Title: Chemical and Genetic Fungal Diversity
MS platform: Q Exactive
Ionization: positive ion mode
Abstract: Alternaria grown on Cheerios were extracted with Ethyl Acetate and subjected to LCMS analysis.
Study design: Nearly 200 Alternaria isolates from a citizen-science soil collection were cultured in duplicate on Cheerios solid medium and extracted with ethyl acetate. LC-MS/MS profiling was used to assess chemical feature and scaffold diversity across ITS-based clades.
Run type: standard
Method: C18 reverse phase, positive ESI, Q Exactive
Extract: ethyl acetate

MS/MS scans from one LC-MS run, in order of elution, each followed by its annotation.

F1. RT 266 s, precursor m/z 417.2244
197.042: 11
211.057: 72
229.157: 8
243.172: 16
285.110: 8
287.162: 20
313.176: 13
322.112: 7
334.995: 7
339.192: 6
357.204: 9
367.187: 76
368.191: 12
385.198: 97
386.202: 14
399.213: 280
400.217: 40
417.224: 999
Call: C22H34NaO6+; most likely C22H34O6 as [M+Na]+. No structure assigned. (p = 0.98).
Assigned peaks: 211.057 C8H12NaO5+; 243.172 C15H24NaO+ (C7H10O5 lost); 287.162 C16H24NaO3+ (C6H10O3 lost); 385.198 C21H30NaO5+ (CH4O lost); 399.213 C22H32NaO5+ (H2O lost); 417.224 C22H34NaO6+ precursor

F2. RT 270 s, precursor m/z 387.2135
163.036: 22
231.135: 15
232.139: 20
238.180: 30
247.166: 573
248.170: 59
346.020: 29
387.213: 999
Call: C21H32NaO5+; most likely C21H32O5 as [M+Na]+. No structure assigned. (p = 0.98).
Ranked candidates for C21H32O5 [M+Na]+: 0.22 Talarolutin B, CC1CC(=O)C2=C(O1)OC1(C)CCC3C(C)(C)C(O)CC(O)C3(C)C1C2; 0.11 Tricycloalternarene 6a, CC(CCC(O)C(C)(C)O)C1=CCC2(C)OC3=C(CC12)C(=O)CCC3O; 0.11 Tricycloalternarene E, CC(CO)CCCC(C)C1=CCC2(C)OC3=C(CC12O)C(=O)C(O)CC3; 0.08 Tricycloalternarene 6b, CC(CCC(O)C(C)(C)O)C1=CCC2(C)OC3=C(CC12)C(=O)C(O)CC3; 0.48 none of these
Assigned peaks: 247.166 C14H24NaO2+ (C7H8O3 lost); 387.213 C21H32NaO5+ precursor

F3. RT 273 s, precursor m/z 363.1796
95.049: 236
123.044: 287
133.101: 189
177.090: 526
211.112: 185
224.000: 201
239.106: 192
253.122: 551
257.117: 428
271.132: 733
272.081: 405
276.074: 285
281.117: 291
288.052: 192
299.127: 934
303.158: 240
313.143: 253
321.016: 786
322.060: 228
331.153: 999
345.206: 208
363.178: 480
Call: C20H27O6+; most likely C20H26O6 as [M+H]+. No structure assigned. (p = 0.95).
Assigned peaks: 95.049 C6H7O+; 123.044 C7H7O2+; 133.101 C10H13+; 177.090 C11H13O2+ (C9H14O4 lost); 211.112 C15H15O+ (C5H12O5 lost); 253.122 C17H17O2+ (C3H10O4 lost); 257.117 C16H17O3+ (C4H10O3 lost); 271.132 C17H19O3+ (C3H8O3 lost); 281.117 C18H17O3+ (C2H10O3 lost); 299.127 C18H19O4+ (C2H8O2 lost); 303.158 C18H23O4+ (C2H4O2 lost); 313.143 C19H21O4+ (CH6O2 lost); 331.153 C19H23O5+ (CH4O lost); 363.178 C20H27O6+ precursor

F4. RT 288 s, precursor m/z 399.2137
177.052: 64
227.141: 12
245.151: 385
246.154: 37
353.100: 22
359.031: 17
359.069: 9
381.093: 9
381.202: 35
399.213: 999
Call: C22H32NaO5+; most likely C22H32O5 as [M+Na]+. No structure assigned. Likely class: Prenol lipids. (p = 0.95).
Assigned peaks: 177.052 C8H10NaO3+; 245.151 C14H22NaO2+ (C8H10O3 lost); 381.202 C22H30NaO4+ (H2O lost); 399.213 C22H32NaO5+ precursor

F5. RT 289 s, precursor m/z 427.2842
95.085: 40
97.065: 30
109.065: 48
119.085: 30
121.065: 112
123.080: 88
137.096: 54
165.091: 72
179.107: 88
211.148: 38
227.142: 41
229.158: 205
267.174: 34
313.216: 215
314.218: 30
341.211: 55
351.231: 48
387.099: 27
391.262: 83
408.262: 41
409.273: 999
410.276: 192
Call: Ion formula C27H39O4+; adduct and structure open. (p = 1.00).
Assigned peaks: 95.085 C7H11+; 109.065 C7H9O+; 121.065 C8H9O+; 123.080 C8H11O+; 137.096 C9H13O+; 165.091 C10H13O2+; 179.107 C11H15O2+; 227.142 C16H19O+; 229.158 C16H21O+ (C11H18O3 lost); 313.216 C21H29O2+ (C6H10O2 lost); 341.211 C22H29O3+ (C5H10O lost); 351.231 C24H31O2+ (C3H8O2 lost); 391.262 C27H35O2+ (2 H2O lost); 409.273 C27H37O3+ (H2O lost)

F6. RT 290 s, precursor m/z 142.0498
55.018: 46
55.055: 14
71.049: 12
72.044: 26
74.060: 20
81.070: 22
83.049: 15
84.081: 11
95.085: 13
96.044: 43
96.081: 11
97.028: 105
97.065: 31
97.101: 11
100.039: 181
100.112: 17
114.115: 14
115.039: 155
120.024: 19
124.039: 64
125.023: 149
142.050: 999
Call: Ion formula C6H8NO3+; adduct and structure open. (p = 0.99).
Assigned peaks: 55.018 C3H3O+ (C3H5NO2 lost); 55.055 C4H7+ (C2HNO3 lost); 71.049 C4H7O+ (C2HNO2 lost); 72.044 C3H6NO+ (C3H2O2 lost); 83.049 C5H7O+ (CHNO2 lost); 96.044 C5H6NO+ (CH2O2 lost); 97.028 C5H5O2+ (CH3NO lost); 100.039 C4H6NO2+ (C2H2O lost); 115.039 C5H7O3+ (HCN lost); 124.039 C6H6NO2+ (H2O lost); 125.023 C6H5O3+ (NH3 lost); 142.050 C6H8NO3+ precursor

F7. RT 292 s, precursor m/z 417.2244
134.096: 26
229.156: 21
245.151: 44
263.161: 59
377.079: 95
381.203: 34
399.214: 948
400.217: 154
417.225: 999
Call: C22H34NaO6+; most likely C22H34O6 as [M+Na]+. No structure assigned. Likely class: Prenol lipids. (p = 0.91).
Assigned peaks: 245.151 C14H22NaO2+ (C8H12O4 lost); 263.161 C14H24NaO3+ (C8H10O3 lost); 399.214 C22H32NaO5+ (H2O lost); 417.225 C22H34NaO6+ precursor

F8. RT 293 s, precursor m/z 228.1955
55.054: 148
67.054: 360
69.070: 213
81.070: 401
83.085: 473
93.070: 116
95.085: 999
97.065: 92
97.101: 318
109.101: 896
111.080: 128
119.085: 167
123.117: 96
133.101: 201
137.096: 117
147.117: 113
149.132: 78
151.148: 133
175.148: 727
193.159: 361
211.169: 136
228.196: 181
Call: Ion formula C13H26NO2+; adduct and structure open. Likely class: Fatty Acyls. (p = 1.00).
Assigned peaks: 55.054 C4H7+ (C9H19NO2 lost); 67.054 C5H7+ (C8H19NO2 lost); 69.070 C5H9+ (C8H17NO2 lost); 81.070 C6H9+ (C7H17NO2 lost); 83.085 C6H11+ (C7H15NO2 lost); 93.070 C7H9+ (C6H17NO2 lost); 95.085 C7H11+ (C6H15NO2 lost); 97.065 C6H9O+ (C7H17NO lost); 97.101 C7H13+ (C6H13NO2 lost); 109.101 C8H13+ (C5H13NO2 lost); 111.080 C7H11O+ (C6H15NO lost); 119.085 C9H11+ (C4H15NO2 lost); 123.117 C9H15+ (C4H11NO2 lost); 133.101 C10H13+ (C3H13NO2 lost); 147.117 C11H15+ (C2H11NO2 lost); 149.132 C11H17+ (C2H9NO2 lost); 151.148 C11H19+ (C2H7NO2 lost); 175.148 C13H19+ (2 H2O + NH3 lost); 193.159 C13H21O+ (H2O + NH3 lost); 211.169 C13H23O2+ (NH3 lost); 228.196 C13H26NO2+ precursor

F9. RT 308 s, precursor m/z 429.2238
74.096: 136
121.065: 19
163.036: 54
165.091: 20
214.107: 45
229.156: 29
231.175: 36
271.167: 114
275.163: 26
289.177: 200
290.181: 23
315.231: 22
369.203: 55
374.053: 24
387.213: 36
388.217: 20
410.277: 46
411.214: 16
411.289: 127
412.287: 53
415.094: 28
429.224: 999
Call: C23H34NaO6+; most likely C23H34O6 as [M+Na]+. No structure assigned. (p = 0.90).
Assigned peaks: 121.065 C8H9O+; 163.036 C7H8NaO3+; 165.091 C10H13O2+; 229.156 C14H22NaO+; 231.175 C16H23O+ (C7H11NaO5 lost); 271.167 C16H24NaO2+ (C7H10O4 lost); 289.177 C16H26NaO3+ (C7H8O3 lost); 315.231 C21H31O2+ (C2H3NaO4 lost); 369.203 C21H30NaO4+ (C2H4O2 lost); 387.213 C21H32NaO5+ (C2H2O lost); 411.214 C23H32NaO5+ (H2O lost); 429.224 C23H34NaO6+ precursor

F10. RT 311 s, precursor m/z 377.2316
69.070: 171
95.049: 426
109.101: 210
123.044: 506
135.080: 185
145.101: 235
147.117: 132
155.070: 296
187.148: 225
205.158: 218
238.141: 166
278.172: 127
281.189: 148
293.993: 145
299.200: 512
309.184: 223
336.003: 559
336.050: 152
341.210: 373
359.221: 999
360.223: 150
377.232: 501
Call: C22H33O5+; most likely C22H32O5 as [M+H]+. No structure assigned. (p = 0.94).
Assigned peaks: 69.070 C5H9+; 95.049 C6H7O+; 109.101 C8H13+; 123.044 C7H7O2+; 135.080 C9H11O+; 145.101 C11H13+; 147.117 C11H15+; 155.070 C8H11O3+; 187.148 C14H19+ (C8H14O5 lost); 205.158 C14H21O+ (C8H12O4 lost); 281.189 C20H25O+ (C2H8O4 lost); 299.200 C20H27O2+ (C2H6O3 lost); 309.184 C21H25O2+ (CH8O3 lost); 341.210 C22H29O3+ (2 H2O lost); 359.221 C22H31O4+ (H2O lost); 377.232 C22H33O5+ precursor

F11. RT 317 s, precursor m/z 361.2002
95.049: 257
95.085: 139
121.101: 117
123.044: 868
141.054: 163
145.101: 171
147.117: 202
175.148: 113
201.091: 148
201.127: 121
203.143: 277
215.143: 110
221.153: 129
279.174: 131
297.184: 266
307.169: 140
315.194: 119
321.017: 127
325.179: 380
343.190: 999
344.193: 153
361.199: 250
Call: Ion formula C21H29O5+; adduct and structure open. Likely class: Prenol lipids. (p = 1.00).
Assigned peaks: 95.049 C6H7O+; 95.085 C7H11+; 121.101 C9H13+; 123.044 C7H7O2+; 141.054 C7H9O3+; 145.101 C11H13+; 147.117 C11H15+; 175.148 C13H19+ (C8H10O5 lost); 201.091 C13H13O2+ (C8H16O3 lost); 201.127 C14H17O+ (C7H12O4 lost); 203.143 C14H19O+ (C7H10O4 lost); 215.143 C15H19O+ (C6H10O4 lost); 221.153 C14H21O2+ (C7H8O3 lost); 279.174 C20H23O+ (CH6O4 lost); 297.184 C20H25O2+ (CH2O2 + H2O lost); 307.169 C21H23O2+ (3 H2O lost); 315.194 C20H27O3+ (CH2O2 lost); 325.179 C21H25O3+ (2 H2O lost); 343.190 C21H27O4+ (H2O lost); 361.199 C21H29O5+ precursor

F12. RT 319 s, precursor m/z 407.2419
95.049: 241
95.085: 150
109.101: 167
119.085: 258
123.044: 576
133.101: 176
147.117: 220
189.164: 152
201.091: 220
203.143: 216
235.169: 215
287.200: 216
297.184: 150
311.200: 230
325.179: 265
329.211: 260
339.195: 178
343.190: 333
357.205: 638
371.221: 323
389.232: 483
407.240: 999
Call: Ion formula C23H35O6+; adduct and structure open. (p = 1.00).
Assigned peaks: 95.049 C6H7O+; 95.085 C7H11+; 109.101 C8H13+; 119.085 C9H11+; 123.044 C7H7O2+; 133.101 C10H13+; 147.117 C11H15+; 189.164 C14H21+; 201.091 C13H13O2+; 203.143 C14H19O+; 235.169 C15H23O2+ (C8H12O4 lost); 287.200 C19H27O2+ (C4H8O4 lost); 297.184 C20H25O2+ (C3H10O4 lost); 311.200 C21H27O2+ (C2H8O4 lost); 325.179 C21H25O3+ (C2H10O3 lost); 329.211 C21H29O3+ (C2H6O3 lost); 339.195 C22H27O3+ (CH8O3 lost); 343.190 C21H27O4+ (C2H8O2 lost); 357.205 C22H29O4+ (CH6O2 lost); 371.221 C23H31O4+ (2 H2O lost); 389.232 C23H33O5+ (H2O lost); 407.240 C23H35O6+ precursor

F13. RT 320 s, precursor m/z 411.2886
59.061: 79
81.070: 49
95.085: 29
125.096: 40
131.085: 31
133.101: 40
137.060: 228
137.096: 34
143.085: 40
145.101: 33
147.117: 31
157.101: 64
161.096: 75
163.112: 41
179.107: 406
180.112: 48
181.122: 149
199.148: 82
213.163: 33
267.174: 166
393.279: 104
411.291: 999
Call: Ion formula C27H39O3+; adduct and structure open. (p = 0.99).
Assigned peaks: 81.070 C6H9+; 95.085 C7H11+; 125.096 C8H13O+; 131.085 C10H11+; 133.101 C10H13+; 137.060 C8H9O2+; 137.096 C9H13O+; 143.085 C11H11+; 145.101 C11H13+; 147.117 C11H15+; 157.101 C12H13+; 161.096 C11H13O+; 163.112 C11H15O+; 179.107 C11H15O2+; 181.122 C11H17O2+; 199.148 C15H19+; 213.163 C16H21+ (C11H18O3 lost); 267.174 C19H23O+ (C8H16O2 lost); 393.279 C27H37O2+ (H2O lost); 411.291 C27H39O3+ precursor

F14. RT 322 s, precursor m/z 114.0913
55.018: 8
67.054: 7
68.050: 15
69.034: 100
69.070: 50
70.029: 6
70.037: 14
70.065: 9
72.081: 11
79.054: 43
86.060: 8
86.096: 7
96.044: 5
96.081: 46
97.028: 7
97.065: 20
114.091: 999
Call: Ion formula C6H12NO+; adduct and structure open. (p = 1.00).
Assigned peaks: 55.018 C3H3O+ (C3H9N lost); 67.054 C5H7+ (CH5NO lost); 68.050 C4H6N+ (C2H6O lost); 69.034 C4H5O+ (C2H7N lost); 69.070 C5H9+ (CH3NO lost); 70.029 C3H4NO+ (C3H8 lost); 70.065 C4H8N+ (C2H4O lost); 72.081 C4H10N+ (C2H2O lost); 79.054 C6H7+ (H2O + NH3 lost); 86.060 C4H8NO+ (C2H4 lost); 86.096 C5H12N+ (CO lost); 96.081 C6H10N+ (H2O lost); 97.065 C6H9O+ (NH3 lost); 114.091 C6H12NO+ precursor

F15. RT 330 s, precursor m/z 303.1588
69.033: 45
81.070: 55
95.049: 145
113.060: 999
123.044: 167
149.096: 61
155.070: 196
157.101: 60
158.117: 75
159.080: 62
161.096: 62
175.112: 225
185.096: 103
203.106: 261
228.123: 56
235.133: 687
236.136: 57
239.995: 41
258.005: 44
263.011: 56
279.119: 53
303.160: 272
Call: Ion formula C18H23O4+; adduct and structure open. (p = 0.98).
Assigned peaks: 69.033 C4H5O+; 81.070 C6H9+; 95.049 C6H7O+; 113.060 C6H9O2+ (C12H14O2 lost); 123.044 C7H7O2+ (C11H16O2 lost); 149.096 C10H13O+ (C8H10O3 lost); 155.070 C8H11O3+ (C10H12O lost); 157.101 C12H13+ (C6H10O4 lost); 159.080 C11H11O+ (C7H12O3 lost); 161.096 C11H13O+ (C7H10O3 lost); 175.112 C12H15O+ (C6H8O3 lost); 185.096 C13H13O+ (C5H10O3 lost); 203.106 C13H15O2+ (C5H8O2 lost); 235.133 C14H19O3+ (C4H4O lost); 303.160 C18H23O4+ precursor

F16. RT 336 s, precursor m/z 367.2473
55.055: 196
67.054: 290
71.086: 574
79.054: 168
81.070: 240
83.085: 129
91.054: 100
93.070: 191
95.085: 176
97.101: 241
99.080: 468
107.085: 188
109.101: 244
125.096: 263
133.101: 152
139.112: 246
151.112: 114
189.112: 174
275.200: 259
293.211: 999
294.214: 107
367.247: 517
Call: Ion formula C21H35O5+; adduct and structure open. (p = 0.96).
Assigned peaks: 55.055 C4H7+; 67.054 C5H7+; 71.086 C5H11+; 79.054 C6H7+; 81.070 C6H9+; 83.085 C6H11+; 91.054 C7H7+; 93.070 C7H9+; 95.085 C7H11+; 97.101 C7H13+; 99.080 C6H11O+; 107.085 C8H11+; 109.101 C8H13+; 125.096 C8H13O+; 133.101 C10H13+; 139.112 C9H15O+; 151.112 C10H15O+; 189.112 C9H17O4+ (C12H18O lost); 275.200 C18H27O2+ (C3H8O3 lost); 293.211 C18H29O3+ (C3H6O2 lost); 367.247 C21H35O5+ precursor

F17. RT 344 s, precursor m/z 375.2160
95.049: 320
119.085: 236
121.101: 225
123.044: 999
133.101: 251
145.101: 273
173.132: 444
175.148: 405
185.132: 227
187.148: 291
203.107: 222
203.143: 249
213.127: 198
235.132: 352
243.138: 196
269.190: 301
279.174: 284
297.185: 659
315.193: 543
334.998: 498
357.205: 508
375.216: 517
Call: Ion formula C22H31O5+; adduct and structure open. (p = 1.00).
Assigned peaks: 95.049 C6H7O+; 119.085 C9H11+; 121.101 C9H13+; 123.044 C7H7O2+; 133.101 C10H13+; 145.101 C11H13+; 173.132 C13H17+; 175.148 C13H19+; 185.132 C14H17+ (C8H14O5 lost); 187.148 C14H19+ (C8H12O5 lost); 203.107 C13H15O2+ (C9H16O3 lost); 203.143 C14H19O+ (C8H12O4 lost); 213.127 C15H17O+ (C7H14O4 lost); 235.132 C14H19O3+ (C8H12O2 lost); 243.138 C16H19O2+ (C6H12O3 lost); 269.190 C19H25O+ (C3H6O4 lost); 279.174 C20H23O+ (C2H8O4 lost); 297.185 C20H25O2+ (C2H6O3 lost); 357.205 C22H29O4+ (H2O lost); 375.216 C22H31O5+ precursor

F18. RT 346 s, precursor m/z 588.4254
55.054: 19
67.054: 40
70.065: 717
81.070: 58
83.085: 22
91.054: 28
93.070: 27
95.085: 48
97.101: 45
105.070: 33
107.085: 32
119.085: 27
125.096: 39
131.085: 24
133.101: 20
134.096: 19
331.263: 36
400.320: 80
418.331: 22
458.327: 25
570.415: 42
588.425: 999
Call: Tentative composition C35H58NO6+. (p = 0.59).
Assigned peaks: 67.054 C5H7+; 70.065 C4H8N+; 81.070 C6H9+; 95.085 C7H11+; 97.101 C7H13+; 105.070 C8H9+; 107.085 C8H11+; 125.096 C8H13O+; 331.263 C22H35O2+; 400.320 C26H42NO2+ (C9H16O4 lost); 570.415 C35H56NO5+ (H2O lost); 588.425 C35H58NO6+ precursor

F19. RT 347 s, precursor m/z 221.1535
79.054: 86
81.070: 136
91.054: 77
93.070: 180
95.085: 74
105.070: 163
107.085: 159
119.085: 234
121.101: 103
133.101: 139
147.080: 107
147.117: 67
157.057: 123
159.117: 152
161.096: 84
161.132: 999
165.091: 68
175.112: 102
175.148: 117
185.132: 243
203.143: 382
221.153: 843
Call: C14H21O2+; most likely C14H20O2 as [M+H]+. No structure assigned. (p = 0.85).
Assigned peaks: 79.054 C6H7+ (C8H14O2 lost); 81.070 C6H9+ (C8H12O2 lost); 91.054 C7H7+ (C7H14O2 lost); 93.070 C7H9+ (C7H12O2 lost); 95.085 C7H11+ (C7H10O2 lost); 105.070 C8H9+ (C6H12O2 lost); 107.085 C8H11+ (C6H10O2 lost); 119.085 C9H11+ (C5H10O2 lost); 121.101 C9H13+ (C5H8O2 lost); 133.101 C10H13+ (C4H8O2 lost); 147.080 C10H11O+ (C4H10O lost); 147.117 C11H15+ (C3H6O2 lost); 159.117 C12H15+ (C2H6O2 lost); 161.096 C11H13O+ (C3H8O lost); 161.132 C12H17+ (C2H4O2 lost); 165.091 C10H13O2+ (C4H8 lost); 175.112 C12H15O+ (C2H6O lost); 175.148 C13H19+ (CH2O2 lost); 185.132 C14H17+ (2 H2O lost); 203.143 C14H19O+ (H2O lost); 221.153 C14H21O2+ precursor

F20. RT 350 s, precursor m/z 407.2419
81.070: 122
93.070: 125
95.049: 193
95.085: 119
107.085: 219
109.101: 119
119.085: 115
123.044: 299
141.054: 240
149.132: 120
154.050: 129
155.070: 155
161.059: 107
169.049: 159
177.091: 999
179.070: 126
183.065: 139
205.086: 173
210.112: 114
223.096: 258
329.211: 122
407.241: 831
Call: C23H35O6+; most likely C23H34O6 as [M+H]+. No structure assigned. (p = 0.91).
Assigned peaks: 81.070 C6H9+; 93.070 C7H9+; 95.049 C6H7O+; 95.085 C7H11+; 107.085 C8H11+; 109.101 C8H13+; 119.085 C9H11+; 123.044 C7H7O2+; 141.054 C7H9O3+; 149.132 C11H17+; 155.070 C8H11O3+; 161.059 C10H9O2+; 169.049 C8H9O4+; 177.091 C11H13O2+; 179.070 C10H11O3+; 183.065 C9H11O4+; 205.086 C12H13O3+; 223.096 C12H15O4+ (C11H20O2 lost); 329.211 C21H29O3+ (C2H6O3 lost); 407.241 C23H35O6+ precursor
